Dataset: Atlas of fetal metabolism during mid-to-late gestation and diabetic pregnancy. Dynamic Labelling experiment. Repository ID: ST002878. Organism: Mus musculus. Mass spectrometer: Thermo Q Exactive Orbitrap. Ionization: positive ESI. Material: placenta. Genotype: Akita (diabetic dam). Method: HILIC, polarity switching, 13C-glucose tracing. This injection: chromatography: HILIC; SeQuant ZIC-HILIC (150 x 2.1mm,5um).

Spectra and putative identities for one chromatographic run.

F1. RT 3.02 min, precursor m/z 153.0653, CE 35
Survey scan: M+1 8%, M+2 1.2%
80.0131 | 1 C4H2NO+ loss of C3H7NO
110.0601 | 2 C6H8NO+ loss of HNCO
126.0549 | 2 C6H8NO2+ loss of HCN
136.0389 | 1 C7H6NO2+ loss of NH3
153.0656 | 100 precursor
-> C7H9N2O2+; most likely C7H8N2O2 as [M+H]+. No structure assigned. Class: Pyridines and derivatives.
Candidates, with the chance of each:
N1-Methyl-2-pyridone-5-carboxamide, Cn1cc(C(N)=O)ccc1=O as [M+H]+: 0.48
5-hydroxy-1-methylpyridin-1-ium-3-carboxamide, C[n+]1cc(O)cc(C(N)=O)c1 as [M]+: 0.05
not listed: 0.47

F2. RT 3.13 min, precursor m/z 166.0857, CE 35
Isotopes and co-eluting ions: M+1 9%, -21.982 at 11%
103.0544 | 3 C8H7+ loss of CH5NO2
107.0493 | 3 C7H7O+ loss of C2H5NO
120.0808 | 100 C8H10N+ loss of CH2O2
131.0488 | 4 C9H7O+ loss of H2O + NH3
166.0862 | 4 precursor
-> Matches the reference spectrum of Phenylalanine. Formula C9H11NO2, ion [M+H]+, structure NC(Cc1ccccc1)C(=O)O. Class: Carboxylic acids and derivatives.

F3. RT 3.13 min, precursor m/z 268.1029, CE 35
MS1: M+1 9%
136.0616 | 100 C5H6N5+
-> Composition C10H14N5O4+; not identified further.
Candidates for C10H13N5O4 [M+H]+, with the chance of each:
Adenosine, Nc1ncnc2c1ncn2C1OC(CO)C(O)C1O: 0.32
2-(hydroxymethyl)-5-(2-imino-1H-purin-9-yl)oxolane-3,4-diol, N=c1nc2c(c[nH]1)ncn2C1OC(CO)C(O)C1O: 0.06
2-(6-aminopurin-9-yl)-5-methoxyoxolane-3,4-diol, COC1OC(n2cnc3c(N)ncnc32)C(O)C1O: 0.03
not listed: 0.59

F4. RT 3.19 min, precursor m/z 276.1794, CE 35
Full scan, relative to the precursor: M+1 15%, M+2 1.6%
60.0814 | 8 C3H10N+
69.0704 | 6 C5H9+
85.0288 | 100 C4H5O2+
103.0392 | 7 C4H7O3+
115.0755 | 8 C6H11O2+
144.1015 | 5 C7H14NO2+
145.0494 | 10 C6H9O4+
217.1062 | 4 C10H17O5+ loss of C3H9N
234.1848 | 12
276.1799 | 17 precursor
-> [M+H]+ of CAR 6:0;O, C13H25NO5 (rule-based lipid annotation).

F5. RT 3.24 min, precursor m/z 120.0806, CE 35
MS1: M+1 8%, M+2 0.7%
74.0605 | 2
91.0544 | 2 C7H7+ loss of CH3N
93.0702 | 6 C7H9+ loss of HCN
102.0915 | 1
103.0544 | 22 C8H7+ loss of NH3
120.0808 | 100 precursor
-> Composition C8H10N+; not identified further.

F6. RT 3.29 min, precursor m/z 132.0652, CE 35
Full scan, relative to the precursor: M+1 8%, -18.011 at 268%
72.0449 | 89 C3H6NO+ loss of C2H4O2
86.0968 | 35
87.0340 | 21
90.0553 | 95 C3H8NO2+ loss of C2H2O
91.0546 | 55
114.0551 | 100 C5H8NO2+ loss of H2O
116.0975 | 24
-> C5H10NO3+; most likely C5H9NO3 as [M+H]+. No structure assigned. Class: Carboxylic acids and derivatives.
Candidates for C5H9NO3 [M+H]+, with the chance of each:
N-Acetyl-beta-alanine, CC(=O)NCCC(=O)O: 0.43
N-acetylalanine, CC(=O)NC(C)C(=O)O: 0.14
not listed: 0.43

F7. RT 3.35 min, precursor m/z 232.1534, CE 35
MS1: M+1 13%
60.0814 | 6 C3H10N+
85.0288 | 100 C4H5O2+
173.0804 | 10 C8H13O4+ loss of C3H9N
232.1538 | 11 precursor
-> CAR 4:0, C11H22NO4, [M]+ (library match). Class: acylcarnitine.

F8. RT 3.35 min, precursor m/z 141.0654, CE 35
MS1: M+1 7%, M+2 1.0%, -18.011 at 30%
95.0607 | 100 C5H7N2+ loss of CH2O2
141.0657 | 30 precursor
-> C6H9N2O2+; most likely C6H8N2O2 as [M+H]+. No structure assigned.
Candidates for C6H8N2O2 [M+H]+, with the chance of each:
Methylimidazoleacetic acid, Cn1cnc(CC(=O)O)c1: 0.26
not listed: 0.74

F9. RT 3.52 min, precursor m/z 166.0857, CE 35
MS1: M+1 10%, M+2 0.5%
103.0543 | 4 C8H7+ loss of CH5NO2
120.0808 | 100 C8H10N+ phenylalanine immonium
131.0490 | 4
-> C9H11NO2, seen as [M+H]+; assigned to Phenylalanine, NC(Cc1ccccc1)C(=O)O. Class: Carboxylic acids and derivatives.
Candidates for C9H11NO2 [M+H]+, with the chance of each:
Phenylalanine, NC(Cc1ccccc1)C(=O)O: 0.94
not listed: 0.06

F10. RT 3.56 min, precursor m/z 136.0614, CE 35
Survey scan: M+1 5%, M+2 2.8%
94.0405 | 1 C4H4N3+ loss of CH2N2
119.0352 | 1 C5H3N4+ loss of NH3
136.0615 | 100 precursor
-> Composition C5H6N5+; not identified further.

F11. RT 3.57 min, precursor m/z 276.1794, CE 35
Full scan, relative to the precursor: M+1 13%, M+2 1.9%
60.0814 | 8 C3H10N+
69.0704 | 6 C5H9+
85.0288 | 100 C4H5O2+
97.0651 | 5 C6H9O+
103.0393 | 6 C4H7O3+
115.0755 | 8 C6H11O2+
144.1015 | 4 C7H14NO2+
145.0492 | 10 C6H9O4+
234.1847 | 11
276.1799 | 16 precursor
-> [M+H]+ of CAR 6:0;O, C13H25NO5 (rule-based lipid annotation). The places of the oxygens and of any double bond are not determined.

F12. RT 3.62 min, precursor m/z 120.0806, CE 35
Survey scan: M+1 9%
74.0606 | 2
91.0545 | 2 C7H7+ loss of CH3N
93.0702 | 6 C7H9+ loss of HCN
102.0917 | 1
103.0544 | 23 C8H7+ loss of NH3
118.0655 | 1
120.0807 | 100 precursor
-> Composition C8H10N+; not identified further.

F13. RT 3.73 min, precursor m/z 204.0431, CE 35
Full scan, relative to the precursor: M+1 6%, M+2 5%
101.0170 | 100 C3H5N2S+
204.0433 | 14 precursor
-> C6H10N3O3S+; most likely C6H9N3O3S as [M+H]+. No structure assigned. Class: Carboxylic acids and derivatives.
Candidates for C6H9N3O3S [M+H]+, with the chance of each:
NC1=NC(C(=O)NCC(=O)O)CS1 (in silico): 0.14
not listed: 0.86

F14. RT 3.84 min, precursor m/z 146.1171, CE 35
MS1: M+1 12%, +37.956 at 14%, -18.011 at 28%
72.0812 | 12 C4H10N+ loss of C3H6O2
100.1123 | 100 C6H14N+ loss of CH2O2
108.0551 | 5
146.1173 | 71 precursor
-> Composition C7H16NO2+; not identified further. Class: Carboxylic acids and derivatives.

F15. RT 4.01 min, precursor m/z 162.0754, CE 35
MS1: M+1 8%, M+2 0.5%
84.0447 | 100 C4H6NO+ loss of C2H6O3
116.0706 | 66 C5H10NO2+ loss of CH2O2
130.0497 | 31 C5H8NO3+ loss of CH4O
145.0492 | 10 C6H9O4+ loss of NH3
162.0757 | 8 precursor
-> Glutamic acid gamma methyl ester, C6H11NO4, [M+H]+, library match (level 2). SMILES COC(=O)CCC(N)C(=O)O

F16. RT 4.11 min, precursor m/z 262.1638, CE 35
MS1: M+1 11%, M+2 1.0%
60.0814 | 7 C3H10N+
85.0288 | 100 C4H5O2+
144.1015 | 4 C7H14NO2+
145.0493 | 18 C6H9O4+
185.0807 | 4
262.1643 | 25 precursor
-> [M+H]+ of CAR 5:0;O, C12H23NO5 (rule-based lipid annotation). Only the carbons, unsaturation and extra oxygens of the chain are known.

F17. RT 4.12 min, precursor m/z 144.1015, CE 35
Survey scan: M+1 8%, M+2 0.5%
58.0657 | 1 C3H8N+ loss of C4H6O2
84.0812 | 1 C5H10N+ loss of C2H4O2
98.0602 | 1 C5H8NO+ loss of C2H6O
144.1016 | 100 precursor
-> Composition C7H14NO2+; not identified further.

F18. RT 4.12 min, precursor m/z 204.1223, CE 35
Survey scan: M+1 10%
60.0814 | 12 C3H10N+
85.0288 | 100 C4H5O2+
101.0171 | 4
144.1014 | 3
145.0493 | 12 C6H9O4+ loss of C3H9N
204.1228 | 22 precursor
-> Composition C9H18NO4+; not identified further. Class: Carboxylic acids and derivatives.

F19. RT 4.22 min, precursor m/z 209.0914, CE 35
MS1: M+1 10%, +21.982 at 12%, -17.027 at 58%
74.0241 | 22 C2H4NO2+
94.0654 | 100 C6H8N+
99.0078 | 8 C4H3O3+
118.0650 | 18 C8H8N+ loss of C2H5NO3
120.0443 | 30 C7H6NO+ loss of C3H7NO2
136.0754 | 48 C8H10NO+ loss of C2H3NO2
146.0598 | 69 C9H8NO+ loss of CH5NO2
150.0547 | 28 C8H8NO2+ loss of C2H5NO
174.0546 | 40 C10H8NO2+ loss of H2O + NH3
192.0649 | 28 C10H10NO3+ loss of NH3
-> [M+H]+ of Kynurenine (C10H12N2O3); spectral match. Nc1ccccc1C(=O)CC(N)C(=O)O. Belongs to Organic oxygen compounds / Organooxygen compounds.

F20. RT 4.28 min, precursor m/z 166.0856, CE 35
52.9657 | 7
71.9959 | 9
87.0549 | 14
90.9215 | 7
96.9628 | 9
110.1015 | 9
120.0807 | 100 C8H10N+ loss of CH2O2
131.0487 | 11 C9H7O+ loss of H2O + NH3
139.8204 | 11
166.0852 | 57 precursor
-> C9H12NO2+; most likely C9H11NO2 as [M+H]+. No structure assigned.
Candidates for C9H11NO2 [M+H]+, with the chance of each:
Phenylalanine, NC(Cc1ccccc1)C(=O)O: 0.46
not listed: 0.54
